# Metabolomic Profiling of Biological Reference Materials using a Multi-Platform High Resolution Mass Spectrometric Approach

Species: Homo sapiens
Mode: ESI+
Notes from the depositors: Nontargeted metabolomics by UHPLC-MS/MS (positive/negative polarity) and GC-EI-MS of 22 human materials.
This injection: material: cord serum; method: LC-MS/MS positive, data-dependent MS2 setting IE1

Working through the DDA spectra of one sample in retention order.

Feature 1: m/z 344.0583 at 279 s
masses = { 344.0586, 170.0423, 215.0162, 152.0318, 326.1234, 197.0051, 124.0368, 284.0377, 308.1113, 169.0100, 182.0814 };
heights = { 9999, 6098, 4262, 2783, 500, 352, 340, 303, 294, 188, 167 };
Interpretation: C11H15NNaO10+; most likely C11H15NO10 as [M+Na]+. No structure assigned. Likely class: Carboxylic acids and derivatives.
Candidates for C11H15NO10 [M+Na]+, with the chance of each: O=C(O)CCC(NC(=O)CC(O)(CC(=O)O)C(=O)O)C(=O)O (0.16); O=C(O)CCC(NC(=O)C(O)(CC(=O)O)CC(=O)O)C(=O)O (0.05); NC(CCC(=O)OC(CC(=O)O)(CC(=O)O)C(=O)O)C(=O)O (0.05); NC(CCC(=O)O)C(=O)OC(CC(=O)O)(CC(=O)O)C(=O)O (0.04); other (0.70)
Peaks: 124.0368 C4H7NNaO2+; 152.0318 C5H7NNaO3+ (C6H8O7 lost); 170.0423 C5H9NNaO4+ (C6H6O6 lost); 197.0051 C6H6NaO6+ (C5H9NO4 lost); 215.0162 C6H8NaO7+ (C5H7NO3 lost); 284.0377 C9H11NNaO8+ (C2H4O2 lost); 344.0586 precursor

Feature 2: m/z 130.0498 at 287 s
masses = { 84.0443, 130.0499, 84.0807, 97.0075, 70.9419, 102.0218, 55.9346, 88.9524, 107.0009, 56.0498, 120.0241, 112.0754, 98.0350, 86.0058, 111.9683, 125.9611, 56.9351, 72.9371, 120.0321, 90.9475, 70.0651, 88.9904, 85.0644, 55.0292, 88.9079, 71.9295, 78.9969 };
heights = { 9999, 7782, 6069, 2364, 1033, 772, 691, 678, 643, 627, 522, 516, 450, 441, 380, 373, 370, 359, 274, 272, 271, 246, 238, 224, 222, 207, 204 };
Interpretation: Composition C5H8NO3+; not identified further. Likely class: Carboxylic acids and derivatives.
Candidates, with the chance of each: Pyroglutamic acid, O=C1CCC(C(=O)O)N1 as [M+H]+ (0.31); glutamic acid, NC(CCC(=O)O)C(=O)O as [M+H-H2O]+ (0.11); 4-hydroxy-2,3-dihydro-1H-pyrrole-2-carboxylic acid, O=C(O)C1CC(O)=CN1 as [M+H]+ (0.05); other (0.53)
Peaks: 56.0498 C3H6N+ (C2H2O3 lost); 84.0443 C4H6NO+ (CH2O2 lost); 130.0499 precursor

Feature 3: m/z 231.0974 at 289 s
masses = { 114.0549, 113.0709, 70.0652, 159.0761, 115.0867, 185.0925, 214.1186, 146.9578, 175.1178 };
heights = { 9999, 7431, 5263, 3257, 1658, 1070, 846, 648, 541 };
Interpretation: Composition C9H15N2O5+; not identified further. Likely class: Carboxylic acids and derivatives.
Peaks: 70.0652 C4H8N+ (C5H7NO5 lost); 113.0709 C5H9N2O+ (C4H6O4 lost); 114.0549 C5H8NO2+ (C4H7NO3 lost); 115.0867 C5H11N2O+ (C4H4O4 lost); 159.0761 C6H11N2O3+ (C3H4O2 lost); 185.0925 C8H13N2O3+ (CH2O2 lost)

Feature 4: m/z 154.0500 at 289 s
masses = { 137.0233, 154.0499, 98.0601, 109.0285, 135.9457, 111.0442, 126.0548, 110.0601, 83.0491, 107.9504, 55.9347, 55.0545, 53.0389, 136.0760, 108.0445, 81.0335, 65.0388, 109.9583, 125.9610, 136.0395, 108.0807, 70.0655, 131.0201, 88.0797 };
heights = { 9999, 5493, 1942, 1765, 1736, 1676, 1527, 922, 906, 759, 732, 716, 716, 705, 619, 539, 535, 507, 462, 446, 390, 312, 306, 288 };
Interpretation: Composition C7H8NO3+; not identified further.
Peaks: 53.0389 C4H5+ (C3H3NO3 lost); 55.0545 C4H7+ (C3HNO3 lost); 65.0388 C5H5+ (C2H3NO3 lost); 81.0335 C5H5O+ (C2H3NO2 lost); 83.0491 C5H7O+ (C2HNO2 lost); 98.0601 C5H8NO+ (C2O2 lost); 108.0445 C6H6NO+ (CH2O2 lost); 109.0285 C6H5O2+ (CH3NO lost); 110.0601 C6H8NO+ (CO2 lost); 111.0442 C6H7O2+ (HNCO lost); 126.0548 C6H8NO2+ (CO lost); 136.0395 C7H6NO2+ (H2O lost); 137.0233 C7H5O3+ (NH3 lost); 154.0499 precursor

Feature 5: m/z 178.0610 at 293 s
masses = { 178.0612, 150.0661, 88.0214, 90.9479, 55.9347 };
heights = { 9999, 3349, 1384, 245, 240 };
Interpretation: Composition C8H8N3O2+; not identified further.
Peaks: 150.0661 C7H8N3O+ (CO lost); 178.0612 precursor

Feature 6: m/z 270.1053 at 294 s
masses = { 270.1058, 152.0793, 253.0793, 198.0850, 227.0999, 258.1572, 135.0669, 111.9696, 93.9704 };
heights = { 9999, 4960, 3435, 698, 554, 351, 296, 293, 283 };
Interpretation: C9H17N3NaO5+; most likely C9H17N3O5 as [M+Na]+. No structure assigned. Likely class: Carboxylic acids and derivatives.
Candidates for C9H17N3O5 [M+Na]+, with the chance of each: CC(O)C(=O)NC(CCCNC(N)=O)C(=O)O (in silico) (0.13); other (0.87)
Peaks: 152.0793 C5H11N3NaO+ (C4H6O4 lost); 198.0850 C6H13N3NaO3+ (C3H4O2 lost); 227.0999 C8H16N2NaO4+ (HNCO lost); 253.0793 C9H14N2NaO5+ (NH3 lost); 270.1058 precursor

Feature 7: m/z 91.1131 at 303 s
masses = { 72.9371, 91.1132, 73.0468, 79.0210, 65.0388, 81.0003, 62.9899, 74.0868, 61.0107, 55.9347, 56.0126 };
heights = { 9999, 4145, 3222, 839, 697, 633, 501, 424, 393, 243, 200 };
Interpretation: No confident match or formula.

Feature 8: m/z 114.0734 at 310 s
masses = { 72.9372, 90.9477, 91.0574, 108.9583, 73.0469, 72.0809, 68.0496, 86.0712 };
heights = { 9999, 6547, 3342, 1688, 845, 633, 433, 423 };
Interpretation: Unassigned.
